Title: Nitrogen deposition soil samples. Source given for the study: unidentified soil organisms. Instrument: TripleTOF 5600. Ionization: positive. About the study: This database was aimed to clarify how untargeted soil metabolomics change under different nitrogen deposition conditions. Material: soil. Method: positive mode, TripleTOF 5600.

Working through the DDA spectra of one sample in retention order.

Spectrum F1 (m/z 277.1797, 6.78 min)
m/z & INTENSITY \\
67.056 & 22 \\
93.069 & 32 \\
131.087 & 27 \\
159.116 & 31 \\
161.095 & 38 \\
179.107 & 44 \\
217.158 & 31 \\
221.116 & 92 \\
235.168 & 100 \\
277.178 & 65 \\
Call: Likely formula C17H24O3 ([M+H]+, ion C17H25O3+). Confidence 0.94.
Assigned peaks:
  277.178 C17H25O3+ precursor
  235.168 C15H23O2+ (loss of C2H2O)
  221.116 C13H17O3+ (loss of C4H8)
  217.158 C15H21O+ (loss of C2H4O2)
  179.107 C11H15O2+ (loss of C6H10O)
  161.095 C11H13O+ (loss of C6H12O2)
  159.116 C12H15+ (loss of C5H10O3)
  93.069 C7H9+ (loss of C10H16O3)

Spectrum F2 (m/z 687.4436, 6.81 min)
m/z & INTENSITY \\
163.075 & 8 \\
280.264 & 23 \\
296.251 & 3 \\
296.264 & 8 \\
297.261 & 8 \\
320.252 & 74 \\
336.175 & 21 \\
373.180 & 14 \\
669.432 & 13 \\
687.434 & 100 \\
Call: Level 4: C45H55FN4O | [M+H]+.
Assigned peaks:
  669.432 C45H54FN4+ (loss of H2O)
  373.180 C23H22FN4+
  320.252 C19H31FN3+
  280.264 C18H34NO+

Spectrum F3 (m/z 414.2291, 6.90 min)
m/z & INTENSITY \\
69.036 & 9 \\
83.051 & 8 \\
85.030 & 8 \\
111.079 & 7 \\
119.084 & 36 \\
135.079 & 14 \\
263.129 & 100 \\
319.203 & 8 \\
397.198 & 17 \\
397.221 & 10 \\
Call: Likely formula C24H28O5 ([M+NH4]+, ion C24H32NO5+). Confidence 0.91.
Assigned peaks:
  397.198 C24H29O5+ (loss of NH3)
  263.129 C15H19O4+ (loss of C9H13NO)
  135.079 C9H11O+
  119.084 C9H11+
  111.079 C7H11O+
  85.030 C4H5O2+
  83.051 C5H7O+

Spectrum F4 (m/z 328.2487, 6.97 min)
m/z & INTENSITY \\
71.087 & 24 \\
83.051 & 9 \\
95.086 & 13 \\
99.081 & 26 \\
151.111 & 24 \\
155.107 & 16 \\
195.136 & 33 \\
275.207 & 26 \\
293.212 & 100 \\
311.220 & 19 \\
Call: Likely formula C18H30O4 ([M+NH4]+, ion C18H34NO4+). Confidence 0.94.
Assigned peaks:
  311.220 C18H31O4+ (loss of NH3)
  293.212 C18H29O3+ (loss of H2O + NH3)
  155.107 C9H15O2+ (loss of C9H19NO2)
  151.111 C10H15O+ (loss of C8H19NO3)
  99.081 C6H11O+
  95.086 C7H11+

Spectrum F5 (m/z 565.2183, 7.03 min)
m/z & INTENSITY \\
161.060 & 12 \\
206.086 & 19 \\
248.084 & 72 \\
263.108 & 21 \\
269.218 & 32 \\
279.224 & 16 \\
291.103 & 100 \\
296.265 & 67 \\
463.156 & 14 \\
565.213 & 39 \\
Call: Likely formula C30H38O8 ([M+K]+, ion C30H38KO8+). Another ion of the same compound would help confirm this. Confidence 0.92.
Assigned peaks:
  463.156 C25H28KO6+ (loss of C5H10O2)
  263.108 C18H15O2+
  161.060 C10H9O2+

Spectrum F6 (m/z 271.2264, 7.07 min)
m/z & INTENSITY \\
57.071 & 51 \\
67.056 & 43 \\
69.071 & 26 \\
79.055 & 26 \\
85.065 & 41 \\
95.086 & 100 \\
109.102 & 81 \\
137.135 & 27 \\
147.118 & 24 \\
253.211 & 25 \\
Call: Composition C16H31O3+; not identified further. Confidence 0.91.
Structure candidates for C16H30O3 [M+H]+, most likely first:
  Malyngolide, CCCCCCCCCC1(CO)CCC(C)C(=O)O1 (0.16)
  none of these (0.84)
Assigned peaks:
  147.118 C11H15+ (loss of C5H16O3)
  109.102 C8H13+ (loss of C8H18O3)
  95.086 C7H11+ (loss of C9H20O3)
  85.065 C5H9O+ (loss of C11H22O2)
  79.055 C6H7+ (loss of C10H24O3)
  69.071 C5H9+
  67.056 C5H7+
  57.071 C4H9+

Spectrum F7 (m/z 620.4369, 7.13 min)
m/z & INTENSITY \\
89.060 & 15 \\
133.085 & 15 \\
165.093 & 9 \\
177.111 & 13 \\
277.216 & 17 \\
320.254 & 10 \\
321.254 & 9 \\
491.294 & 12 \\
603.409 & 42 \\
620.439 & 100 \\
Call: Composition C32H62NO10+; not identified further. Likely class: Phenol ethers. Confidence 0.91.
Assigned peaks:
  620.439 C32H62NO10+ precursor
  603.409 C32H59O10+ (loss of NH3)
  277.216 C18H29O2+
  177.111 C8H17O4+
  165.093 C10H13O2+
  133.085 C6H13O3+
  89.060 C4H9O2+

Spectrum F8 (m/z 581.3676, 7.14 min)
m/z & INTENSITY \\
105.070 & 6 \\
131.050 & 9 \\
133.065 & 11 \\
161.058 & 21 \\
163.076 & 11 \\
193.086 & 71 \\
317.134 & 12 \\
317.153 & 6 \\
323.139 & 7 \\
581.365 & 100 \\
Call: Likely formula C30H54O9 ([M+Na]+, ion C30H54NaO9+). Another ion of the same compound would help confirm this. Confidence 0.91.
Assigned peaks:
  581.365 C30H54NaO9+ precursor
  193.086 C11H13O3+
  163.076 C10H11O2+
  161.058 C8H10NaO2+
  133.065 C9H9O+
  131.050 C9H7O+
  105.070 C8H9+

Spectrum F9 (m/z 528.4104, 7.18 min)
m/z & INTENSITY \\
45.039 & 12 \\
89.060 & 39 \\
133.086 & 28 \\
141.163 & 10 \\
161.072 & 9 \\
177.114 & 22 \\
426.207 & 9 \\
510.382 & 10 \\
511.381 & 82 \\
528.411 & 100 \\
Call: Composition C26H58NO9+; not identified further. Likely class: Organooxygen compounds. Confidence 0.95.
Assigned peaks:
  528.411 C26H58NO9+ precursor
  511.381 C26H55O9+ (loss of NH3)
  141.163 C10H21+
  133.086 C6H13O3+
  89.060 C4H9O2+

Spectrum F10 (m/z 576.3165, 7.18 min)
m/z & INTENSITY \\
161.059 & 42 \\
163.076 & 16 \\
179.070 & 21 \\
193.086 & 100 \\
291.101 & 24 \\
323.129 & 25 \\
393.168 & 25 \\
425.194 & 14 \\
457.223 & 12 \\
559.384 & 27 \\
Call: Likely formula C31H42O9 ([M+NH4]+, ion C31H46NO9+). Confidence 0.97.
Structure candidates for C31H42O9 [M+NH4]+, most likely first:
  COc1cc(C(OC)C(COC(=O)CC(C)C)Oc2ccc(C=CCOC(=O)CC(C)C)cc2OC)ccc1O (0.13)
  none of these (0.87)
Assigned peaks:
  457.223 C26H33O7+ (loss of C5H13NO2)
  291.101 C19H15O3+
  193.086 C11H13O3+
  179.070 C10H11O3+
  163.076 C10H11O2+
  161.059 C10H9O2+

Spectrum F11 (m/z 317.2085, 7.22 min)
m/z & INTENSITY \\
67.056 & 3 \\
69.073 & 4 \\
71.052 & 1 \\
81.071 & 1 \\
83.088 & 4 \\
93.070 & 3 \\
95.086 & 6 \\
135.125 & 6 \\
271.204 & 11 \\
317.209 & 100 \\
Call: Composition C18H30NaO3+; not identified further. Another ion of the same compound would help confirm this. Confidence 0.98.
Assigned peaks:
  317.209 C18H30NaO3+ precursor
  271.204 C17H28NaO+ (loss of CH2O2)
  95.086 C7H11+
  93.070 C7H9+
  81.071 C6H9+

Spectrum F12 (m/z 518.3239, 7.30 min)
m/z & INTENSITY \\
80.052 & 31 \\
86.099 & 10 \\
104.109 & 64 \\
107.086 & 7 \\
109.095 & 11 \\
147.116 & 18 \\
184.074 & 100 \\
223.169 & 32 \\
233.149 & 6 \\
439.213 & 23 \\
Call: Level 3: LPC 18:3 | C26H48NO7P | [M+H]+.
Assigned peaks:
  223.169 C14H23O2+
  184.074 C5H15NO4P+
  147.116 C11H15+
  107.086 C8H11+
  104.109 C5H14NO+
